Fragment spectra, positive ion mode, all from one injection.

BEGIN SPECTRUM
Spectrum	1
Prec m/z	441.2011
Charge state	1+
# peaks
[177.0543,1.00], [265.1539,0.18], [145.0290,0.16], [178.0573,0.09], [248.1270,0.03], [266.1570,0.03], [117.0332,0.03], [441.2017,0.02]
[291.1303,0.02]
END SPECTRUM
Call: [M+H]+ of C24H28N2O6: Diferuloyl putrescine, COc1cc(C=CC(=O)NCCCCNC(=O)C=Cc2ccc(O)c(OC)c2)ccc1O. Class: Cinnamic acids and derivatives. RT = 213 s.
Peaks: 145.0290 C9H5O2+; 177.0543 C10H9O3+ feruloyl acylium; 441.2017 precursor
Ranked candidates for C24H28N2O6 [M+H]+: Diferuloyl putrescine, COc1cc(C=CC(=O)NCCCCNC(=O)C=Cc2ccc(O)c(OC)c2)ccc1O 0.95; something else 0.05

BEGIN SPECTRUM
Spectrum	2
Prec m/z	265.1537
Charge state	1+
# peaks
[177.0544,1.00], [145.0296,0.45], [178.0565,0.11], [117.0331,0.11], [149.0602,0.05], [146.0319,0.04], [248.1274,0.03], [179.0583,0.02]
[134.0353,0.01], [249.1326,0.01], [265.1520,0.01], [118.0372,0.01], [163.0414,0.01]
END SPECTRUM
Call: [M+H]+ of C14H20N2O3: Feruloylputrescine, COc1cc(C=CC(=O)NCCCCN)ccc1O. Class: Cinnamic acids and derivatives. RT = 114 s.
Peaks: 117.0331 C8H5O+; 145.0296 C9H5O2+; 149.0602 C9H9O2+ (piece *C=Cc1ccc(O)c(OC)c1); 177.0544 C10H9O3+ feruloyl acylium
Ranked candidates for C14H20N2O3 [M+H]+: Feruloylputrescine, COc1cc(C=CC(=O)NCCCCN)ccc1O 0.96; something else 0.04

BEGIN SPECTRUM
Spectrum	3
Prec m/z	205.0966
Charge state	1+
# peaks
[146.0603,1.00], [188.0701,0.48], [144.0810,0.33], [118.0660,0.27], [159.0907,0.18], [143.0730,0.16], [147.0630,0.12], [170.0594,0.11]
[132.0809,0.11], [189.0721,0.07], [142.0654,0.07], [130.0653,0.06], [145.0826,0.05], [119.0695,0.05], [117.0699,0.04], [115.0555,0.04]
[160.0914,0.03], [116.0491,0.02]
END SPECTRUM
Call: Level 2: Tryptophan | C11H12N2O2 | [M+H]+ | NC(Cc1c[nH]c2ccccc12)C(=O)O. RT = 51 s.
Peaks: 115.0555 C9H7+ loss of C2H6N2O2; 117.0699 C9H9+ loss of C2H4N2O2; 118.0660 C8H8N+ (piece *c1c[nH]c2ccccc12); 130.0653 C9H8N+ indolylmethyl (quinolinium); 132.0809 C9H10N+ (piece *Cc1c[nH]c2ccccc12); 142.0654 C10H8N+ loss of CH5NO2; 143.0730 C10H9N+•; 144.0810 C10H10N+ loss of CH3NO2; 146.0603 C9H8NO+ loss of C2H5NO

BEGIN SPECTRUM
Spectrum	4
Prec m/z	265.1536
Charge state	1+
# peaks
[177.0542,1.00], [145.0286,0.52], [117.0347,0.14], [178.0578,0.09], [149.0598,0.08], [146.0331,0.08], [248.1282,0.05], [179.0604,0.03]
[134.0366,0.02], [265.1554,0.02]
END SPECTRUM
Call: [M+H]+ of Feruloylputrescine (C14H20N2O3); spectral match. COc1cc(C=CC(=O)NCCCCN)ccc1O. RT = 111 s.
Peaks: 117.0347 C8H5O+; 145.0286 C9H5O2+; 149.0598 C9H9O2+ (piece *C=Cc1ccc(O)c(OC)c1); 177.0542 C10H9O3+ feruloyl acylium; 248.1282 C14H18NO3+ loss of NH3; 265.1554 precursor

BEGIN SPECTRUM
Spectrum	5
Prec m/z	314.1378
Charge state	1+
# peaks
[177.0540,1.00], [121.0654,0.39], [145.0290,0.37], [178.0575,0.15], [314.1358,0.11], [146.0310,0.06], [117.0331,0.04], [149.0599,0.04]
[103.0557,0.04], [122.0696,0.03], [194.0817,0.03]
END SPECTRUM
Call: Level 2: feruloyltyramine | C18H19NO4 | [M+H]+ | COc1cc(C=CC(=O)NCCc2ccc(O)cc2)ccc1O. RT = 210 s.
Peaks: 117.0331 C8H5O+; 121.0654 C8H9O+ (piece *CCc1ccc(O)cc1); 145.0290 C9H5O2+; 194.0817 C10H12NO3+ (piece *NC(=O)C=Cc1ccc(O)c(OC)c1); 314.1358 precursor

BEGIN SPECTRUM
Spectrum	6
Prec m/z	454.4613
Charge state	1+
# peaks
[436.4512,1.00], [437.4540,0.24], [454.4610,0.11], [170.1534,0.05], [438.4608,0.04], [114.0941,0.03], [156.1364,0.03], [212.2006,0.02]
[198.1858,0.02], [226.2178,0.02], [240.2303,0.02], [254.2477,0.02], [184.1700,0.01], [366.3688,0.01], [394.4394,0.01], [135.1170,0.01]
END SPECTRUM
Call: C29H60NO2+; most likely C29H59NO2 as [M+H]+. No structure assigned. Class: Fatty Acyls. RT = 600 s.
Peaks: 170.1534 C10H20NO+; 436.4512 C29H58NO+ loss of H2O; 454.4610 precursor
Ranked candidates for C29H59NO2 [M+H]+: CCCCCCCCCCCCCCCCCCCCCC(O)CC(=O)NCCCCC (in silico) 0.13; CCCCCNC(=O)CCCCCCCCCCCCCCCCCCCCCCCO (in silico) 0.08; something else 0.79

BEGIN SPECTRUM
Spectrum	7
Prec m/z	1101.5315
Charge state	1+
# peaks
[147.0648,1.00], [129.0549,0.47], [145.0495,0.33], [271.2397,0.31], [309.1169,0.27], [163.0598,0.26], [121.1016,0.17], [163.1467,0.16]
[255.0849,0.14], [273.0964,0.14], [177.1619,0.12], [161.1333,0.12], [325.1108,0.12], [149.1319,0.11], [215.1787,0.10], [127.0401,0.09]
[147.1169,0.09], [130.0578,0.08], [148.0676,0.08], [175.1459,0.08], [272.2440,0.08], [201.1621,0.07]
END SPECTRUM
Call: The ion is C50H85O26+. This ion alone may not settle the call. RT = 220 s.
Peaks: 121.1016 C9H13+; 127.0401 C6H7O3+; 129.0549 C6H9O3+; 145.0495 C6H9O4+; 147.0648 C6H11O4+; 147.1169 C11H15+; 149.1319 C11H17+; 161.1333 C12H17+; 163.0598 C6H11O5+

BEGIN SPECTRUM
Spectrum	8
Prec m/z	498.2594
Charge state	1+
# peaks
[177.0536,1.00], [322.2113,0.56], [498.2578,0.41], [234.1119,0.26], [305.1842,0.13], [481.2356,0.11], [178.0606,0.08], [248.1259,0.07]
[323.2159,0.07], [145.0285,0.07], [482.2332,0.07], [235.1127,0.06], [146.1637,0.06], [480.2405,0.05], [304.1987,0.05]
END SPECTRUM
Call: The ion is C27H36N3O6+. RT = 175 s.
Peaks: 145.0285 C9H5O2+; 177.0536 C8H7N3O2+•; 178.0606 C8H8N3O2+; 481.2356 C27H33N2O6+ loss of NH3; 498.2578 precursor

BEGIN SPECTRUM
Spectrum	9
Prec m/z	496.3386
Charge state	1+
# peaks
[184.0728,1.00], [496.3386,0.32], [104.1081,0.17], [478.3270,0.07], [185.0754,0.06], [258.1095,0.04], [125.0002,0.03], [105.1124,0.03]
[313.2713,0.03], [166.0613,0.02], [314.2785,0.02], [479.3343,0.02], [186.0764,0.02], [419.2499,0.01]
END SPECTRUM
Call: Fragments are those of a lysophosphatidylcholine. Mass fits LPC 16:0, C24H50NO7P, as [M+H]+. Branching and the place of the chain on the backbone are not determined. RT = 347 s.
Peaks: 104.1081 C5H14NO+; 184.0728 C5H15NO4P+; 496.3386 precursor

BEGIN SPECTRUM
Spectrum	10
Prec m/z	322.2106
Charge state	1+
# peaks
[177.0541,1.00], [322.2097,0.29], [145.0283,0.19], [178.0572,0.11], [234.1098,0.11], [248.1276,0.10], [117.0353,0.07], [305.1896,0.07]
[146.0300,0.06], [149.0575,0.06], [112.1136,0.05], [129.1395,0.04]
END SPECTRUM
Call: C17H28N3O3+; most likely C17H27N3O3 as [M+H]+. No structure assigned. RT = 76 s.
Peaks: 129.1395 C7H17N2+; 145.0283 C9H5O2+; 322.2097 precursor
Ranked candidates for C17H27N3O3 [M+H]+: COc1cc(C=CC(=O)NCCCCNCCCN)ccc1O 0.30; COc1cc(C=CC(=O)NCCCNCCCCN)ccc1O (in silico) 0.07; something else 0.63

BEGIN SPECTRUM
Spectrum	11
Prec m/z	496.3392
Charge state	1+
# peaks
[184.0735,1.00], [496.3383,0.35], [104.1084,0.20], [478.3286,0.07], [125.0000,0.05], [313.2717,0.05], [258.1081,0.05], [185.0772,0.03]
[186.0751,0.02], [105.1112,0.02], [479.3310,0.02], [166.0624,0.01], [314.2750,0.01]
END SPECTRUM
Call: Lipid: LPC 16:0 (C24H50NO7P, [M+H]+). RT = 349 s.
Peaks: 125.0000 C2H6O4P+; 184.0735 C5H15NO4P+; 496.3383 precursor

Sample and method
Organism: Capsicum annuum
Instrument: maXis
This injection: material: flower; method: maXis QTOF, C18, positive mode
Dataset: 3D Nightshade MaXis
